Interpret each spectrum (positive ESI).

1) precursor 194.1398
58.0655 93 C3H8N+
135.0439 297
135.0915 999 C8H11N2+ (CH5N3 lost)
136.0950 46
177.1131 32
194.1397 219 C9H16N5+ precursor
Result: Likely formula C9H15N5 ([M+H]+, ion C9H16N5+). (p = 0.92). Retention 0.5 min.

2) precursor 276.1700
84.0812 396 C5H10N+
91.0548 105 C7H7+
120.0813 279 C8H10N+
129.1025 77 C6H13N2O+
159.0282 155
175.0867 144 C10H11N2O+
186.1295 69
211.7569 66
217.9681 59
230.1402 108
231.1499 111 C14H19N2O+ (CH3NO lost)
258.0640 135
259.1436 999 C15H19N2O2+ (NH3 lost)
260.1478 91
276.1707 599 C15H22N3O2+ precursor
Result: Composition C15H22N3O2+; not identified further. Class: Carboxylic acids and derivatives. (p = 1.00). Retention 0.6 min.
Possible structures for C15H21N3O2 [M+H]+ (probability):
3-(4-aminobutyl)-6-benzylpiperazine-2,5-dione, NCCCCC1NC(=O)C(Cc2ccccc2)NC1=O (41%)
not listed (59%)

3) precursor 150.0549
79.0543 17 C6H7+ (C2HNO2 lost)
90.9030 40
95.0489 19 C6H7O+ (C2HNO lost)
99.0033 15
105.9623 12
107.0490 16 C7H7O+ (HNCO lost)
111.8450 10
116.9663 10
121.0286 12 C7H5O2+ (CH3N lost)
122.0191 44
122.0600 167 C7H8NO+ (CO lost)
125.9612 11
131.9292 16
133.0285 46 C8H5O2+ (NH3 lost)
150.0549 999 C8H8NO2+ precursor
Result: Composition C8H8NO2+; not identified further. (p = 1.00). Retention 0.6 min.

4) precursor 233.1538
51.9894 46
81.0700 60 C6H9+
84.9597 74
86.0962 71
93.0699 64 C7H9+
95.0858 59 C7H11+
105.0699 114 C8H9+
107.0858 50 C8H11+
119.0855 97 C9H11+
133.1012 138 C10H13+
135.0804 100 C9H11O+ (C6H10O lost)
145.1014 120 C11H13+ (C4H8O2 lost)
168.1386 65
173.1323 706 C13H17+ (C2H4O2 lost)
187.1482 105 C14H19+ (CH2O2 lost)
215.1432 134 C15H19O+ (H2O lost)
233.1528 999 C15H21O2+ precursor
Result: Level 4: C15H21O2+. Retention 2.3 min.

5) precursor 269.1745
69.0705 60 C5H9+
81.0703 134 C6H9+
93.0700 287 C7H9+
95.0858 275 C7H11+
105.0699 73 C8H9+
107.0856 133 C8H11+
109.0646 73 C7H9O+
109.1014 281 C8H13+
119.0856 92 C9H11+
121.1018 70 C9H13+
127.0752 62 C7H11O2+
131.0857 107 C10H11+
133.1016 298 C10H13+
135.0800 458 C9H11O+
147.1173 258 C11H15+
149.0965 73 C10H13O+
151.1125 282 C10H15O+
159.1167 84 C12H15+
163.1484 116 C12H19+
173.1331 291 C13H17+ (C2H8O4 lost)
175.1122 246 C12H15O+ (C3H10O3 lost)
179.1072 364 C11H15O2+ (C4H10O2 lost)
187.1485 140 C14H19+ (CH6O4 lost)
189.1273 83 C13H17O+ (C2H8O3 lost)
191.1437 344 C13H19O+ (C2H6O3 lost)
193.1227 278 C12H17O2+ (C3H8O2 lost)
205.1583 211 C14H21O+ (CH2O2 + H2O lost)
209.1536 60 C13H21O2+ (C2H4O2 lost)
215.1444 307
233.1534 675 C15H21O2+ (2 H2O lost)
251.1648 340 C15H23O3+ (H2O lost)
269.1741 999 C15H25O4+ precursor
Result: Likely formula C15H24O4 ([M+H]+, ion C15H25O4+). (p = 0.87). Retention 2.4 min.
Possible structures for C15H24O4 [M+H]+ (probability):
Deoxydihydro-artemisinin, CC1CCC2C(C)C(O)OC3OC4(C)CCC1C32O4 (10%)
CC1CCC2C(C)COC3OC4(C)CCC1C32OO4 (3%)
not listed (87%)

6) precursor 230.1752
55.0546 132 C4H7+
58.9049 51
70.0652 416 C4H8N+
72.0812 94 C4H10N+
84.9599 77
95.0854 86 C7H11+
100.0757 409 C5H10NO+
101.0598 309 C5H9O2+
130.1226 309 C7H16NO+
212.1645 999 C12H22NO2+ (H2O lost)
213.1681 91
230.1747 704 C12H24NO3+ precursor
Result: Composition C12H24NO3+; not identified further. (p = 1.00). Retention 2.5 min.

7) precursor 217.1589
80.9415 56
119.0855 75 C9H11+ (C6H10O lost)
133.1012 499 C10H13+ (C5H8O lost)
145.1006 74 C11H13+ (C4H8O lost)
153.9305 71
157.0255 109
157.1002 73 C12H13+ (C3H8O lost)
159.1170 116 C12H15+ (C3H6O lost)
173.1323 947 C13H17+ (C2H4O lost)
175.1485 103 C13H19+ (C2H2O lost)
194.9434 74
196.0278 66
199.1472 153 C15H19+ (H2O lost)
217.1584 999 C15H21O+ precursor
Result: Composition C15H21O+; not identified further. (p = 0.99). Retention 2.6 min.

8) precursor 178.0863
58.0656 31
91.0540 34
93.0699 25
107.0857 29
119.0489 114 C8H7O+ (C2H5NO lost)
132.0806 999 C9H10N+ (CH2O2 lost)
133.0842 20
134.0959 23
178.0861 84 C10H12NO2+ precursor
Result: Likely formula C10H11NO2 ([M+H]+, ion C10H12NO2+). (p = 0.94). Retention 2.6 min.
Possible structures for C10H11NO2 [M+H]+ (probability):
1,2,3,4-Tetrahydroisoquinoline-3-carboxylic acid, O=C(O)C1Cc2ccccc2CN1 (12%)
O=C(O)C1NCCc2ccccc21 (3%)
not listed (85%)

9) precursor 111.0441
55.0183 51 C3H3O+ (C3H4O lost)
55.0547 748 C4H7+ (C2O2 lost)
65.0390 114 C5H5+ (CH2O2 lost)
67.0546 230 C5H7+ (CO2 lost)
68.0579 39
69.0701 51
69.9341 31
70.0653 29
70.9420 630
83.0493 447 C5H7O+ (CO lost)
83.0858 28
87.0041 231
88.9522 238
93.0698 54
111.0439 999 C6H7O2+ precursor
Result: Composition C6H7O2+; not identified further. (p = 1.00). Retention 2.8 min.

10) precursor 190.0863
55.0184 117 C3H3O+
91.9128 59
130.0650 999 C9H8N+ (C2H4O2 lost)
148.1128 91
172.0763 285 C11H10NO+ (H2O lost)
190.0860 257 C11H12NO2+ precursor
Result: Likely formula C11H11NO2 ([M+H]+, ion C11H12NO2+). Class: Indoles and derivatives. (p = 0.98). Retention 3.8 min.
Possible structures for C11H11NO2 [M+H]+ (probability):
Indole-3-propionic acid, O=C(O)CCc1c[nH]c2ccccc12 (44%)
not listed (56%)

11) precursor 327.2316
81.0700 74 C6H9+
107.0854 107 C8H11+
109.1014 59 C8H13+
119.0860 58 C9H11+
121.1008 59 C9H13+
131.0870 51
145.1013 72 C11H13+
146.0871 47
147.1173 84 C11H15+
159.1167 191 C12H15+
161.1326 67 C12H17+
183.1472 45
185.1326 62 C14H17+
199.1468 59
202.0832 566
203.0883 49
211.9790 44
235.0514 196
253.1952 633 C19H25+ (C3H6O2 lost)
254.2002 56
256.0532 57
309.2199 61
327.2331 999 C22H31O2+ precursor
Result: Composition C22H31O2+; not identified further. (p = 1.00). Retention 4.0 min.

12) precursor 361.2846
58.9768 54
67.0547 149 C5H7+
69.0704 53 C5H9+
72.0811 999 C4H10N+
81.0700 251 C6H9+
95.0856 91 C7H11+
109.1020 77 C8H13+
126.8793 65
127.9159 58
147.0806 249 C10H11O+
147.9208 60
151.0753 94 C9H11O2+
161.0963 86 C11H13O+
163.0753 85 C10H11O2+
175.0762 274 C11H11O2+
236.0507 64
245.1910 147
255.1761 107
255.9009 61
273.1851 125 C18H25O2+ (C4H12N2 lost)
278.1929 62
290.2110 131 C18H28NO2+ (C4H9N lost)
343.2760 81
344.2583 788 C22H34NO2+ (NH3 lost)
345.2620 73
361.2843 957 C22H37N2O2+ precursor
Result: Composition C22H37N2O2+; not identified further. (p = 0.99). Retention 4.6 min.

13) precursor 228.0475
118.0236 39
133.9704 45
157.0606 52
159.0263 285 C10H7S+ (C3H3NO lost)
183.0688 108 C12H9NO+•
194.0592 365 C13H8NO+ (H2S lost)
195.0673 292 C13H9NO+•
200.0527 98 C12H10NS+ (CO lost)
228.0475 999 C13H10NOS+ precursor
Result: Composition C13H10NOS+; not identified further. (p = 1.00). Retention 5.6 min.

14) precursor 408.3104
95.0854 42 C7H11+
119.0859 45 C9H11+
121.1013 35
145.1017 36
213.1636 71 C16H21+
229.0576 36
319.2430 124 C24H31+ (H11NO4 lost)
337.2527 340 C24H33O+ (H9NO3 lost)
338.2538 78
355.2628 999 C24H35O2+ (2 H2O + NH3 lost)
356.2672 57
373.2739 287 C24H37O3+ (H2O + NH3 lost)
408.3141 42 C24H42NO4+ precursor
Result: Composition C24H42NO4+; not identified further. Class: Steroids and steroid derivatives. (p = 1.00). Retention 5.8 min.

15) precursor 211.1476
58.0318 35
97.0651 46
118.9731 44
119.0857 64 C9H11+ (C7H8 lost)
128.9510 74
155.0860 99 C12H11+ (C4H8 lost)
169.1010 376 C13H13+ (C3H6 lost)
177.0856 174
183.1175 69 C14H15+ (C2H4 lost)
196.1250 211 C15H16+•
211.1479 999 C16H19+ precursor
Result: Composition C16H19+; not identified further. (p = 1.00). Retention 5.8 min.

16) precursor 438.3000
84.0808 116 C5H10N+
109.1016 50 C8H13+
266.2843 999
269.8171 49
284.2941 370
294.3455 52
420.2855 212
438.2976 114 C28H40NO3+ precursor
Result: Level 4: C28H39NO3 | [M+H]+. Retention 6.3 min.

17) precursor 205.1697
58.0655 143 C3H8N+
72.9377 48
90.9016 26
113.9638 503
116.0526 43
123.0433 51
131.9741 181
134.0967 38
148.1113 35
162.1275 999 C11H16N+ (C2H5N lost)
162.9596 33
163.0979 34
163.1314 43
188.1426 61 C13H18N+ (NH3 lost)
189.0909 51
205.1696 965 C13H21N2+ precursor
Result: Likely formula C13H20N2 ([M+H]+, ion C13H21N2+). (p = 0.97). Retention 11.7 min.
Possible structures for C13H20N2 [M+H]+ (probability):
1-(3,5-dimethylphenyl)-1,4-diazepane, Cc1cc(C)cc(N2CCCNCC2)c1 (9%)
1-(2,6-dimethylphenyl)-1,4-diazepane, Cc1cccc(C)c1N1CCCNCC1 (5%)
1-(3,4-dimethylphenyl)-1,4-diazepane, Cc1ccc(N2CCCNCC2)cc1C (5%)
not listed (81%)

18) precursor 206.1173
55.0182 11
58.0656 509 C3H8N+
83.0603 50
96.0809 12
107.0603 16
115.9636 17
121.0641 17
122.0599 14
123.0439 282 C7H7O2+ (C5H9N lost)
123.0914 19
123.9646 16
124.0869 94
137.0596 12
147.0796 14
147.0909 14
148.0863 66
148.1117 22 C10H14N+ (C2H2O2 lost)
149.0597 166 C9H9O2+ (C3H7N lost)
161.0960 93 C11H13O+ (CH3NO lost)
162.1277 184 C11H16N+ (CO2 lost)
163.0971 14
163.1315 19
164.0935 18
164.1063 51 C10H14NO+ (C2H2O lost)
164.1180 51
165.0910 102 C10H13O2+ (C2H3N lost)
165.1136 120
166.0969 22
174.0679 13
188.1185 14
189.0646 12
189.0901 202 C12H13O2+ (NH3 lost)
190.0956 63
206.1169 999 C12H16NO2+ precursor
Result: Composition C12H16NO2+; not identified further. (p = 0.99). Retention 11.8 min.

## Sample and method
Source: Rattus norvegicus
MS platform: Q Exactive
Preparation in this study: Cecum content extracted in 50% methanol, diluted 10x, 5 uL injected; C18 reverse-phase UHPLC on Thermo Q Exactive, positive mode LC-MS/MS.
Extract: 50% MeOH
Setting: site NY
Method: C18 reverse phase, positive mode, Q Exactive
Material: cecum
Title: CMI - SEED - Cecum Metabolomics
Keywords: rat, cecum, SEED, CMI
